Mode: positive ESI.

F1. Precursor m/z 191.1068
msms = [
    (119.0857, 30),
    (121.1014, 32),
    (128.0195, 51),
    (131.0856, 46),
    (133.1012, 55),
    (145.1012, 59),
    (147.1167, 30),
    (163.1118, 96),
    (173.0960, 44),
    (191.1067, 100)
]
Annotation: Composition C12H15O2+; not identified further. Confidence 1.00. Observed at 194 s.
Peaks: 119.0857 = C9H11+ (loss of C3H4O2); 121.1014 = C9H13+ (loss of C3H2O2); 131.0856 = C10H11+ (loss of C2H4O2); 133.1012 = C10H13+ (loss of C2H2O2); 145.1012 = C11H13+ (loss of CH2O2); 147.1167 = C11H15+ (loss of CO2); 163.1118 = C11H15O+ (loss of CO); 173.0960 = C12H13O+ (loss of H2O); 191.1067 = C12H15O2+ precursor

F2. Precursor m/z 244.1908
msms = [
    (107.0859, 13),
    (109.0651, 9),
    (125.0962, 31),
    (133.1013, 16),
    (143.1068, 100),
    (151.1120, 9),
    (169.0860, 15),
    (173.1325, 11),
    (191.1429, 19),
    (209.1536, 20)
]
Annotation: C13H26NO3+; most likely C13H22O3 as [M+NH4]+. No structure assigned. Confidence 0.93. Observed at 196 s.
Peaks: 107.0859 = C8H11+; 109.0651 = C7H9O+; 125.0962 = C8H13O+; 133.1013 = C10H13+; 143.1068 = C8H15O2+; 151.1120 = C10H15O+ (loss of C3H11NO2); 173.1325 = C13H17+ (loss of H9NO3); 191.1429 = C13H19O+ (loss of 2 H2O + NH3); 209.1536 = C13H21O2+ (loss of H2O + NH3)

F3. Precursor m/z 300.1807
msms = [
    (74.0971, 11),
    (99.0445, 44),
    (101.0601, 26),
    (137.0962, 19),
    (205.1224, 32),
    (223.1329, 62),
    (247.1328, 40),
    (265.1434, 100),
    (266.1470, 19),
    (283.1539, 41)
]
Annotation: C15H26NO5+; most likely C15H22O5 as [M+NH4]+. No structure assigned. Confidence 0.96. Observed at 197 s.
Peaks: 99.0445 = C5H7O2+; 101.0601 = C5H9O2+; 137.0962 = C9H13O+; 205.1224 = C13H17O2+ (loss of C2H9NO3); 223.1329 = C13H19O3+ (loss of C2H7NO2); 247.1328 = C15H19O3+ (loss of 2 H2O + NH3); 265.1434 = C15H21O4+ (loss of H2O + NH3); 283.1539 = C15H23O5+ (loss of NH3)

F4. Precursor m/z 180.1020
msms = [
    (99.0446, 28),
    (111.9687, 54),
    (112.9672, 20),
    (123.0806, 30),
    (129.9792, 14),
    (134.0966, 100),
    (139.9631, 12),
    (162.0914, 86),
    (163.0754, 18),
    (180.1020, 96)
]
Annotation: C10H14NO2+; most likely C10H13NO2 as [M+H]+. No structure assigned. Confidence 0.95. Observed at 198 s.
Peaks: 99.0446 = C5H7O2+ (loss of C5H7N); 123.0806 = C8H11O+ (loss of C2H3NO); 134.0966 = C9H12N+ (loss of CH2O2); 162.0914 = C10H12NO+ (loss of H2O); 163.0754 = C10H11O2+ (loss of NH3); 180.1020 = C10H14NO2+ precursor

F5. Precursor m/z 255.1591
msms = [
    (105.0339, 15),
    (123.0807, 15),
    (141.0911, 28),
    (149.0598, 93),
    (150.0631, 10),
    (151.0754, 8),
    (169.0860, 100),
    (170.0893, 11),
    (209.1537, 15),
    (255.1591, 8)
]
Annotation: Composition C14H23O4+; not identified further. Confidence 0.99. Observed at 199 s.
Peaks: 105.0339 = C7H5O+; 123.0807 = C8H11O+; 141.0911 = C8H13O2+; 151.0754 = C9H11O2+; 169.0860 = C9H13O3+ (loss of C5H10O); 209.1537 = C13H21O2+ (loss of CH2O2); 255.1591 = C14H23O4+ precursor

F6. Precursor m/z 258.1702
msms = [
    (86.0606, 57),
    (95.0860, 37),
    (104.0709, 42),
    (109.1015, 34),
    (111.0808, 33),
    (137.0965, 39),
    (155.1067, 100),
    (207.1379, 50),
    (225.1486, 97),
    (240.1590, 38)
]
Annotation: Composition C13H24NO4+; not identified further. Confidence 0.97. Observed at 199 s.
Peaks: 86.0606 = C4H8NO+; 95.0860 = C7H11+; 104.0709 = C4H10NO2+; 109.1015 = C8H13+; 111.0808 = C7H11O+; 137.0965 = C9H13O+; 155.1067 = C9H15O2+

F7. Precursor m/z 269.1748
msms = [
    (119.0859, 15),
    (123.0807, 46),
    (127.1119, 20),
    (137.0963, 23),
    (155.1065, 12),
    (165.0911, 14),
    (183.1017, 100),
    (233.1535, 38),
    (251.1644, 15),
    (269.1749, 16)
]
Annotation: Composition C15H25O4+; not identified further. Confidence 1.00. Observed at 201 s.
Peaks: 119.0859 = C9H11+; 123.0807 = C8H11O+; 127.1119 = C8H15O+; 137.0963 = C9H13O+; 155.1065 = C9H15O2+; 165.0911 = C10H13O2+; 183.1017 = C10H15O3+ (loss of C5H10O); 233.1535 = C15H21O2+ (loss of 2 H2O); 251.1644 = C15H23O3+ (loss of H2O); 269.1749 = C15H25O4+ precursor

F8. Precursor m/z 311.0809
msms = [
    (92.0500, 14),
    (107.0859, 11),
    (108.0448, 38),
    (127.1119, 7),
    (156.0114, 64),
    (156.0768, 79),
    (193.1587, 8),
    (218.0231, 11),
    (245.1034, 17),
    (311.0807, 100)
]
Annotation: Level 3: C12H14N4O4S | [M+H]+ | Sulfadimethoxine or isomer | COc1cc(NS(=O)(=O)c2ccc(N)cc2)nc(OC)n1 The spectrum does not separate it from Sulfadoxine (COc1ncnc(NS(=O)(=O)c2ccc(N)cc2)c1OC). Observed at 204 s.
Peaks: 92.0500 = C6H6N+; 108.0448 = C6H6NO+; 156.0114 = C6H6NO2S+; 156.0768 = C6H10N3O2+; 218.0231 = C6H8N3O4S+ (loss of C6H7N); 245.1034 = C12H13N4O2+ (loss of H2O2S); 311.0807 = C12H15N4O4S+ precursor

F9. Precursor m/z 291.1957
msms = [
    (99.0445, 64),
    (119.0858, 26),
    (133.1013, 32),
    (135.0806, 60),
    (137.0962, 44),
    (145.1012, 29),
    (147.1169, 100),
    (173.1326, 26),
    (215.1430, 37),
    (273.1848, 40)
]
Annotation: C18H27O3+; most likely C18H26O3 as [M+H]+. No structure assigned. Confidence 0.81. Observed at 204 s.
Peaks: 99.0445 = C5H7O2+; 119.0858 = C9H11+; 133.1013 = C10H13+; 135.0806 = C9H11O+; 137.0962 = C9H13O+; 145.1012 = C11H13+; 147.1169 = C11H15+; 173.1326 = C13H17+; 215.1430 = C15H19O+ (loss of C3H8O2); 273.1848 = C18H25O2+ (loss of H2O)

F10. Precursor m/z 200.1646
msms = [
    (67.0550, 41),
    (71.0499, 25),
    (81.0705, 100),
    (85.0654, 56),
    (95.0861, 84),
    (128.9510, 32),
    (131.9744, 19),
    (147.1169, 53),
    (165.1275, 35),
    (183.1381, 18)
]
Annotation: Composition C11H22NO2+; not identified further. Confidence 0.96. Observed at 205 s.
Peaks: 67.0550 = C5H7+; 71.0499 = C4H7O+; 81.0705 = C6H9+; 85.0654 = C5H9O+; 95.0861 = C7H11+; 147.1169 = C11H15+ (loss of 2 H2O + NH3); 165.1275 = C11H17O+ (loss of H2O + NH3); 183.1381 = C11H19O2+ (loss of NH3)

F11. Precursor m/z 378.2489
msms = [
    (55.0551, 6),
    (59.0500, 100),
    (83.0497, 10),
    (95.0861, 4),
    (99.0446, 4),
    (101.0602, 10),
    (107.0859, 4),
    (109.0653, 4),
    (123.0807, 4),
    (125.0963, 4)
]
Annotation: C18H36NO7+; most likely C18H32O7 as [M+NH4]+. No structure assigned. Confidence 0.97. Observed at 205 s.
Peaks: 55.0551 = C4H7+; 59.0500 = C3H7O+; 83.0497 = C5H7O+; 95.0861 = C7H11+; 101.0602 = C5H9O2+; 107.0859 = C8H11+; 109.0653 = C7H9O+; 123.0807 = C8H11O+; 125.0963 = C8H13O+

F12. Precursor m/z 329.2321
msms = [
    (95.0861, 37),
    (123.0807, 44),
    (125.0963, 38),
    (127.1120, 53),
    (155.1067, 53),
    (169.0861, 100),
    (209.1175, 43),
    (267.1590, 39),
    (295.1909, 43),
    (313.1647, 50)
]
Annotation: Tentative composition C18H33O5+. Confidence 0.87. Observed at 208 s.
Peaks: 95.0861 = C7H11+; 123.0807 = C8H11O+; 125.0963 = C8H13O+; 127.1120 = C8H15O+; 155.1067 = C9H15O2+; 169.0861 = C9H13O3+; 267.1590 = C15H23O4+ (loss of C3H10O); 295.1909 = C17H27O4+ (loss of CH6O)

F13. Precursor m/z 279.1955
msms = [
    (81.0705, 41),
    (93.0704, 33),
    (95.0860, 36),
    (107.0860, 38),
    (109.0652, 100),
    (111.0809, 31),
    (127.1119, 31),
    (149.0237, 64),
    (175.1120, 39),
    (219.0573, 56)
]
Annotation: Composition C17H27O3+; not identified further. Confidence 0.98. Observed at 209 s.
Peaks: 81.0705 = C6H9+; 93.0704 = C7H9+; 95.0860 = C7H11+; 107.0860 = C8H11+; 109.0652 = C7H9O+; 111.0809 = C7H11O+; 127.1119 = C8H15O+; 175.1120 = C12H15O+

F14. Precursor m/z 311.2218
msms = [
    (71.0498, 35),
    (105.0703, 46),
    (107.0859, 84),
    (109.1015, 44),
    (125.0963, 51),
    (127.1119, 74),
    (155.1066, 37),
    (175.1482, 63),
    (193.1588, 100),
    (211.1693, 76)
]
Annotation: Composition C18H31O4+; not identified further. Confidence 1.00. Observed at 210 s.
Peaks: 71.0498 = C4H7O+; 105.0703 = C8H9+; 107.0859 = C8H11+; 109.1015 = C8H13+; 125.0963 = C8H13O+; 127.1119 = C8H15O+; 155.1066 = C9H15O2+; 175.1482 = C13H19+; 193.1588 = C13H21O+; 211.1693 = C13H23O2+

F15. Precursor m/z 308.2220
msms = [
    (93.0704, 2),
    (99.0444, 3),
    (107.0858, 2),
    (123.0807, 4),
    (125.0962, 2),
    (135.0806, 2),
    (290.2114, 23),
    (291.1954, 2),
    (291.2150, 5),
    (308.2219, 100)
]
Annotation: Composition C18H30NO3+; not identified further. Confidence 1.00. Observed at 210 s.
Peaks: 93.0704 = C7H9+; 99.0444 = C5H7O2+; 107.0858 = C8H11+; 123.0807 = C8H11O+; 125.0962 = C8H13O+; 135.0806 = C9H11O+; 290.2114 = C18H28NO2+ (loss of H2O); 291.1954 = C18H27O3+ (loss of NH3); 308.2219 = C18H30NO3+ precursor

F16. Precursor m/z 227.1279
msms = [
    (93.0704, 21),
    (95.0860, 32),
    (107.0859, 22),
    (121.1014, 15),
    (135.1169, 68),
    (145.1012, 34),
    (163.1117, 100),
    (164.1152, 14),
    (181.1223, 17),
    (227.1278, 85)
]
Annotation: Composition C12H19O4+; not identified further. Confidence 1.00. Observed at 212 s.
Peaks: 93.0704 = C7H9+; 95.0860 = C7H11+; 107.0859 = C8H11+; 121.1014 = C9H13+; 135.1169 = C10H15+ (loss of C2H4O4); 145.1012 = C11H13+ (loss of CH6O4); 163.1117 = C11H15O+ (loss of CH2O2 + H2O); 181.1223 = C11H17O2+ (loss of CH2O2); 227.1278 = C12H19O4+ precursor

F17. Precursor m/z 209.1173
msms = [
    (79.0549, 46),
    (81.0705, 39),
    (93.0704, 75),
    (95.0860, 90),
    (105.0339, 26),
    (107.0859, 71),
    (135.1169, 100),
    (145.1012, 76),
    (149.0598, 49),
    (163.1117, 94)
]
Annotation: Composition C12H17O3+; not identified further. Confidence 1.00. Observed at 212 s.
Peaks: 79.0549 = C6H7+; 81.0705 = C6H9+; 93.0704 = C7H9+; 95.0860 = C7H11+; 105.0339 = C7H5O+; 107.0859 = C8H11+; 135.1169 = C10H15+ (loss of C2H2O3); 145.1012 = C11H13+ (loss of CH2O2 + H2O); 149.0598 = C9H9O2+ (loss of C3H8O); 163.1117 = C11H15O+ (loss of CH2O2)

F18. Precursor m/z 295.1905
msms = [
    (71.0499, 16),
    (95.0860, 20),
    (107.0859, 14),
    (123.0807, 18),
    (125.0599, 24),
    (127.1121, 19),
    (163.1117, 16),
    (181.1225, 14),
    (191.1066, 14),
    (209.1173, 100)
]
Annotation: Composition C17H27O4+; not identified further. Confidence 1.00. Observed at 213 s.
Peaks: 71.0499 = C4H7O+; 95.0860 = C7H11+; 107.0859 = C8H11+; 123.0807 = C8H11O+; 125.0599 = C7H9O2+; 127.1121 = C8H15O+; 163.1117 = C11H15O+; 181.1225 = C11H17O2+; 191.1066 = C12H15O2+; 209.1173 = C12H17O3+ (loss of C5H10O)

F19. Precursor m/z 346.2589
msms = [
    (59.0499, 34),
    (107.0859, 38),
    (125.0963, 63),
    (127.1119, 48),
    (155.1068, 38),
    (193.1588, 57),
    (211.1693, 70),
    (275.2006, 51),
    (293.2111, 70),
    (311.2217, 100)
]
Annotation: C18H36NO5+; most likely C18H32O5 as [M+NH4]+. No structure assigned. Confidence 0.99. Observed at 214 s.
Peaks: 59.0499 = C3H7O+; 107.0859 = C8H11+; 125.0963 = C8H13O+; 127.1119 = C8H15O+; 155.1068 = C9H15O2+; 211.1693 = C13H23O2+; 275.2006 = C18H27O2+ (loss of H9NO3); 293.2111 = C18H29O3+ (loss of 2 H2O + NH3); 311.2217 = C18H31O4+ (loss of H2O + NH3)

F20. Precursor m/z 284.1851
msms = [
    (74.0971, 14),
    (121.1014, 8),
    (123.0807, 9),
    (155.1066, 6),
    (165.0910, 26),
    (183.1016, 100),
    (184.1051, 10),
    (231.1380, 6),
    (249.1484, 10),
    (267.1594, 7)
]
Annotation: C15H26NO4+; most likely C15H22O4 as [M+NH4]+. No structure assigned. Confidence 0.96. Observed at 215 s.
Peaks: 121.1014 = C9H13+; 123.0807 = C8H11O+; 155.1066 = C9H15O2+; 165.0910 = C10H13O2+; 183.1016 = C10H15O3+; 231.1380 = C15H19O2+ (loss of 2 H2O + NH3); 249.1484 = C15H21O3+ (loss of H2O + NH3); 267.1594 = C15H23O4+ (loss of NH3)

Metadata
Source: Homo sapiens
Mass spectrometer: Q Exactive
Study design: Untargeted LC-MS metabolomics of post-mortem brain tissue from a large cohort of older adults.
Material: brain tissue
Study: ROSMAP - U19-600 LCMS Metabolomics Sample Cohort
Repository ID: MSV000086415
